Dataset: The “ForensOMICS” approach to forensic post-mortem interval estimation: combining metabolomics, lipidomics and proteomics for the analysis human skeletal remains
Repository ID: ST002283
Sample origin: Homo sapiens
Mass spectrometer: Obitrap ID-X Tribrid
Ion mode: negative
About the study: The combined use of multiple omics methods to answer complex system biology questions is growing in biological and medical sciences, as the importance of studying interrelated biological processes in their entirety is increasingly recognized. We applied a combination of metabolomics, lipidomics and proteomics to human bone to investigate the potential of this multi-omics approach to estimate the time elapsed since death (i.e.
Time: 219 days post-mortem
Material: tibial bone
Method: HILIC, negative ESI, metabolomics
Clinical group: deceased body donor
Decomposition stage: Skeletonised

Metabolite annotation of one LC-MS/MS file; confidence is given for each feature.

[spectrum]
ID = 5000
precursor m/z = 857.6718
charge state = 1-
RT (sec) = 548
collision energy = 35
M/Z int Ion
168.0419 155 C4H11NO4P-
797.6504 1000 C46H90N2O6P- (C2H4O2 lost)
Result: Fragments are those of a sphingomyelin. Mass fits SM 42:2;O2, C47H93N2O6P, as [M+HCOO]-. Only the total of carbons and double bonds is known.

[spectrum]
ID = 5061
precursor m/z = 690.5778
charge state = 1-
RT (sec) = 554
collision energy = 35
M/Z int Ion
124.9314 49
135.8244 47
234.7949 44
309.3134 109 C21H41O-
314.3927 46
355.3209 71 C22H43O3-
384.2563 52
398.3613 59 C24H48NO3-
410.3611 52
554.3362 95
654.6011 1000 C40H80NO5- (HCl lost)
690.5775 527 precursor
Result: Ion C40H81ClNO5-, likely [M+Cl]- of C40H81NO5; structure open. Likely class: Sphingolipids.

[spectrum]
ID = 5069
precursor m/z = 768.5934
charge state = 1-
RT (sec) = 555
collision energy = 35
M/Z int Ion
112.9848 1000 C2H2NaO4-
152.8172 84
330.2057 91
335.2941 122
343.2569 98
604.3044 116
768.5895 130 precursor
Result: The ion is C42H83NNaO9-. Another ion of the same compound would help confirm this.

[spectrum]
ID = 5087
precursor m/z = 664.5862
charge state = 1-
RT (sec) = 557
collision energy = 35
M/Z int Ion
96.0132 40
362.3419 57 C24H44NO-
363.8907 40
376.3577 95 C25H46NO-
385.3126 39
390.3727 131 C26H48NO-
445.1122 40
553.9088 41
586.4622 49
586.5583 41 C39H72NO2- (C2H6O3 lost)
588.5696 86 C39H74NO2- (C2H4O3 lost)
618.4975 52
618.5809 1000 C40H76NO3- (CH2O2 lost)
662.5041 49
Result: The ion is C41H78NO5-. Likely class: Sphingolipids.

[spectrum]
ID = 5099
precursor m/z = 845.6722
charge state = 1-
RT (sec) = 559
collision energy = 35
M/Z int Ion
140.9059 23
163.8574 27
166.9865 27
168.0419 187 C4H11NO4P-
173.9256 28
460.8664 28
657.2637 31
785.6503 1000 C45H90N2O6P- (C2H4O2 lost)
799.5189 37
Result: [M+HCOO]- of SM 41:1;O2, C46H93N2O6P (rule-based lipid annotation).

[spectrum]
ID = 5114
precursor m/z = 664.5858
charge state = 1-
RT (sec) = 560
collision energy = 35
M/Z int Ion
241.1288 32
362.3406 56 C24H44NO-
364.3565 150 C24H46NO-
390.3720 72 C26H48NO-
570.5568 37
588.5729 37
597.4733 34
618.5804 1000 C40H76NO3- (CH2O2 lost)
618.6379 50
Result: The ion is C41H78NO5-.

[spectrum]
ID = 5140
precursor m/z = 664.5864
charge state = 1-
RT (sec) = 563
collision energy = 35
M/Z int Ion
321.3154 31
361.1080 32
362.3396 50 C24H44NO-
364.3569 144 C24H46NO-
401.2026 32
538.7758 34
588.5698 38
618.5807 1000 C40H76NO3- (CH2O2 lost)
Result: The ion is C41H78NO5-. Likely class: Fatty Acyls.

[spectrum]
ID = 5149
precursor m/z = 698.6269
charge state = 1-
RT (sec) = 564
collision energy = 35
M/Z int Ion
130.0510 49 C5H8NO3-
222.8255 53
249.8100 38
274.2733 36
278.1146 39
287.0819 41
309.3169 111 C21H41O-
326.9440 41
337.3102 40 C22H41O2-
355.3234 125
366.7163 39
374.2914 57 C20H40NO5-
375.2945 61
398.3632 68 C24H48NO3-
410.3646 44 C25H48NO3-
516.0651 41
522.3430 85
654.4397 66
654.6062 1000 C40H80NO5- (C2H4O lost)
Result: The ion is C42H84NO6-. Likely class: Sphingolipids. Another ion of the same compound would help confirm this.

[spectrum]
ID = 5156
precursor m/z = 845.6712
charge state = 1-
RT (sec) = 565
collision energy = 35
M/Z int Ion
168.0419 123 C4H11NO4P-
422.7889 24
447.6644 25
785.6506 1000 C45H90N2O6P- (C2H4O2 lost)
845.6601 35
Result: SM 41:1;O2, C46H93N2O6P, [M+HCOO]-; sphingomyelin by its class-specific fragments.

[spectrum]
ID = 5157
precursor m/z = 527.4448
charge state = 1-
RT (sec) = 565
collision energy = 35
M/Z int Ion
103.1361 58
122.0303 102
132.1158 137
155.0346 62
229.1580 86 C16H21O-
230.1627 125
231.1740 321 C16H23O-
232.1777 279
257.1532 1000 C17H21O2-
258.1564 812
275.1638 228 C17H23O3-
276.1670 229
392.2338 80
482.2872 73
520.6847 65
525.0266 75
Result: Ion C35H59O3-, likely [M-H]- of C35H60O3; structure open.
Candidates for C35H60O3 [M-H]-, with the chance of each: CCCCCCCCCCCCCCCCCCOC(=O)C=Cc1cc(C(C)(C)C)c(O)c(C(C)(C)C)c1 (0.43); octadecyl 2-(3,5-ditert-butyl-2-hydroxyphenyl)prop-2-enoate, C=C(C(=O)OCCCCCCCCCCCCCCCCCC)c1cc(C(C)(C)C)cc(C(C)(C)C)c1O (0.05); none of these (0.52)

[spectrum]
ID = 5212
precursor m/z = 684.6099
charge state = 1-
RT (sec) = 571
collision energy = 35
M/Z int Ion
112.9848 57
225.1252 25
255.2306 25
267.2313 78 C17H31O2-
277.1483 27
308.1820 31
338.3405 80 C22H44NO-
339.3240 60 C22H43O2-
364.3568 40 C24H46NO-
380.3500 101 C24H46NO2-
382.3668 145 C24H48NO2-
394.3664 129 C25H48NO2-
445.9600 26
505.3179 177
506.3201 476
554.4369 28
565.8074 26
592.2271 28
602.5874 55 C40H76NO2- (CH6O4 lost)
620.1559 28
638.4160 251
638.6057 1000 C40H80NO4- (CH2O2 lost)
Result: The ion is C41H82NO6-. Likely class: Sphingolipids.

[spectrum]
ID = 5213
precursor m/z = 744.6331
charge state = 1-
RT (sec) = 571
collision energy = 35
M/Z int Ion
118.0500 62 C4H8NO3-
130.0498 68 C5H8NO3-
182.8875 23
255.1141 22
255.2317 29
256.8069 21
267.2313 71 C17H31O2-
374.2888 283 C20H40NO5-
583.3228 26
667.8776 27
698.6269 1000 C42H84NO6- (CH2O2 lost)
Result: The ion is C43H86NO8-. Likely class: Sphingolipids.

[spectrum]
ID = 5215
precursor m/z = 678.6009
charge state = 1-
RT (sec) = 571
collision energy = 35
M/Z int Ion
254.8375 100
304.8505 105
325.3879 83
376.3568 205 C25H46NO-
390.3738 125 C26H48NO-
632.5960 1000 C41H78NO3- (CH2O2 lost)
Result: The ion is C42H80NO5-. Likely class: Sphingolipids.

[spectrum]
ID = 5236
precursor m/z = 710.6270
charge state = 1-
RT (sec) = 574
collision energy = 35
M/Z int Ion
86.9024 24
102.1392 25
112.9849 33
122.1291 26
139.0067 30
140.0420 27
216.2192 30
246.9353 34
267.2325 41 C17H31O2-
288.1737 28
365.3413 56 C24H45O2-
390.3731 29
392.3892 29
408.3832 89 C26H50NO2-
420.3825 61 C27H50NO2-
447.0834 27
456.8791 30
480.0642 27
616.5993 34
634.6124 75 C41H80NO3- (C2H4O3 lost)
662.5660 32
664.6205 1000 C42H82NO4- (CH2O2 lost)
Result: The ion is C43H84NO6-. Likely class: Sphingolipids.

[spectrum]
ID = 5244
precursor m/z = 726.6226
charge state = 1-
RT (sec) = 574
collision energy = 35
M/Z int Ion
112.9857 72
253.2172 29
337.3484 118 C23H45O-
365.3417 25
382.3696 29
383.3537 124 C24H47O3-
408.3848 21
426.3959 69 C26H52NO3-
438.3963 64 C27H52NO3-
680.5503 24
680.6221 1000 C42H82NO5- (CH2O2 lost)
Result: Ion C43H84NO7-, likely [M+HCOO]- of C42H83NO5; structure open. Likely class: Sphingolipids.

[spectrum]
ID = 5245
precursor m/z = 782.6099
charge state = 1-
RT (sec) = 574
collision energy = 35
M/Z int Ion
101.0976 67 C6H13O-
108.9849 66
112.9848 1000 C2H2NaO4-
113.0756 63
132.8985 82
309.7409 110
Result: The ion is C43H85NNaO9-. Another ion of the same compound would help confirm this.

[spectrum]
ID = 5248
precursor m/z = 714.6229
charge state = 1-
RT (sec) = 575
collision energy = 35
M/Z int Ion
255.2334 46 C16H31O2-
267.2334 34
323.3326 144 C22H43O-
368.3544 26
369.3383 115
412.3806 78 C25H50NO3-
424.3806 57 C26H50NO3-
668.5212 21
668.6224 1000 C41H82NO5- (CH2O2 lost)
Result: Ion C42H84NO7-, likely [M+HCOO]- of C41H83NO5; structure open. Likely class: Sphingolipids.

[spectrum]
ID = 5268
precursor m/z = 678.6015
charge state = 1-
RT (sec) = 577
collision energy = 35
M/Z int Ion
95.0168 35
159.0949 36
173.9923 33
197.0034 39
210.0387 42
271.8582 40
347.3314 63 C24H43O-
349.1609 44
376.3563 168 C25H46NO-
390.3730 163 C26H48NO-
582.5372 51
602.5842 69 C40H76NO2- (C2H4O3 lost)
632.5966 1000 C41H78NO3- (CH2O2 lost)
642.4371 41
Result: The ion is C42H80NO5-. Likely class: Sphingolipids.

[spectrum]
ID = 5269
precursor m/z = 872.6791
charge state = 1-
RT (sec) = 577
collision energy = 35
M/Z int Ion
110.9751 62
111.9553 46
134.1055 47
139.0383 47 C7H7O3-
178.2023 50
217.1327 53
324.3501 57
646.6126 135 C42H80NO3-
826.6746 1000 C48H92NO9- (CH2O2 lost)
Result: The ion is C49H94NO11-.

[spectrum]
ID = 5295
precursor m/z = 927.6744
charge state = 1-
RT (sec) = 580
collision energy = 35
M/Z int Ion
96.0551 75
110.0865 79
112.9849 1000 C2H2NaO4-
122.1483 112
135.9825 100
139.1018 103
230.2560 138
302.2749 147
799.6653 846
Result: The ion is C49H97N2NaO10P-. Another ion of the same compound would help confirm this.

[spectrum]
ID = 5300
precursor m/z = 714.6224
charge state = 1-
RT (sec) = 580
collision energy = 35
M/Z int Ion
255.2333 36
267.2333 27
323.3326 109 C22H43O-
369.3381 99 C23H45O3-
412.3808 77 C25H50NO3-
424.3806 47 C26H50NO3-
668.4160 29
668.6223 1000 C41H82NO5- (CH2O2 lost)
Result: Ion C42H84NO7-, likely [M+HCOO]- of C41H83NO5; structure open. Likely class: Sphingolipids.

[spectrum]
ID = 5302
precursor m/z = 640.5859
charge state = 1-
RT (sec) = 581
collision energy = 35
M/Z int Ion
336.3257 193 C22H42NO-
351.3007 52
546.5607 111 C37H72NO- (C2H6O4 lost)
547.3209 56
594.5804 1000 C38H76NO3- (CH2O2 lost)
630.9277 75
Result: The ion is C39H78NO5-. Likely class: Sphingolipids.

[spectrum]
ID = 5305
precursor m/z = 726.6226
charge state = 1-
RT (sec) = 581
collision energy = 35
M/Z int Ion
112.9856 188
122.1618 53
253.2159 66 C16H29O2-
337.3481 152 C23H45O-
343.7664 44
356.7554 49
376.1808 55
383.3535 147 C24H47O3-
417.8024 43
426.3932 57 C26H52NO3-
438.3971 70 C27H52NO3-
522.1568 51
588.1569 52
680.6223 1000 C42H82NO5- (CH2O2 lost)
Result: Ion C43H84NO7-, likely [M+HCOO]- of C42H83NO5; structure open. Likely class: Sphingolipids.

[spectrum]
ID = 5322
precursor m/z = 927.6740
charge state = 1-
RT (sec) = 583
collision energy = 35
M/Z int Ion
112.9849 1000 C2H2NaO4-
133.0492 356
138.9955 424
140.1287 399
168.0423 475
181.1401 408
198.2395 449
224.1328 398
227.0887 541
253.8343 451
339.1367 514
353.3739 507
355.1100 481
412.0044 563
799.6685 598
Result: The ion is C49H97N2NaO10P-. Another ion of the same compound would help confirm this.

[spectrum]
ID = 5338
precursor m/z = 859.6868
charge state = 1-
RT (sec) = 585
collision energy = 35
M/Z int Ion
168.0418 138 C4H11NO4P-
201.8118 24
245.0767 26
347.8784 30
363.3124 27
473.8951 31
777.5508 40
795.5590 86
799.6655 1000 C46H92N2O6P- (C2H4O2 lost)
Result: sphingomyelin; SM 42:1;O2; C47H95N2O6P; [M+HCOO]-.
